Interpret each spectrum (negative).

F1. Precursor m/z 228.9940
- up to 5%: 182.9880
- 5 to 20%: 102.9281
- 20 to 50%: 68.9945
- over 50%: 112.9846 [C2F3O2-], 196.9156
Call: Composition C4H3F6O4-; not identified further. (p = 0.98). It comes off at 8.3 min. CE 30.

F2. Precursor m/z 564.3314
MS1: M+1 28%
- up to 5%: 78.9446, 116.9238, 174.7833, 208.8729, 220.9521, 225.1546, 263.7324, 463.9524, 532.7100
- 5 to 20%: 220.9364, 224.0690 [C7H15NO5P-], 504.3099 [C25H47NO7P-]
- over 50%: 279.2333 [C18H31O2-]
Call: [M+HCOO]- of LPC 18:2, C26H50NO7P (rule-based lipid annotation). Double-bond position and branching are not determined. It comes off at 2.5 min. CE 30.

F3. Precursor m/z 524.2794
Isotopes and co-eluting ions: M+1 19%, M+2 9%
- 20 to 50%: 146.9436, 165.1133 [C7H17O4-], 190.8852, 203.9131, 225.1454, 248.9189, 283.2422 [C21H31-], 358.7530, 412.6690
- over 50%: 196.0376 [C5H11NO5P-], 221.1231, 221.1391, 327.2332 [C22H31O2-]
Call: Lipid: LPE 22:6 (C27H44NO7P, [M-H]-). It comes off at 2.4 min. CE 30.

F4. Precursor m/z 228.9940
- up to 5%: 102.9281, 182.9881
- 20 to 50%: 68.9945
- over 50%: 112.9845 [C2F3O2-], 196.9155
Call: Composition C4H3F6O4-; not identified further. (p = 0.98). It comes off at 9.6 min. CE 30.

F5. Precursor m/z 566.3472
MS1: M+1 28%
- up to 5%: 52.0726, 62.9554, 65.8847, 78.0276, 129.9629, 230.0504, 242.0795 [C7H17NO6P-], 426.8224
- 5 to 20%: 224.0690 [C7H15NO5P-], 506.3271
- over 50%: 281.2489 [C18H33O2-]
Call: Fragments are those of a lysophosphatidylcholine. Mass fits LPC 18:1, C26H52NO7P, as [M+HCOO]-. It comes off at 3.4 min. CE 30.

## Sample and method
Acquired on: Thermo Q Exactive HF-X Orbitrap
Method: reversed phase C30, polarity switching
Run type: pooled QC
Run details: material: Blood (plasma); sample source: Plasma VLDL Fraction; sec fraction: QC Pool; chromatography: Reversed phase; Thermo Accucore C30 (150 x 2.1 mm, 2.6 µm)
Project: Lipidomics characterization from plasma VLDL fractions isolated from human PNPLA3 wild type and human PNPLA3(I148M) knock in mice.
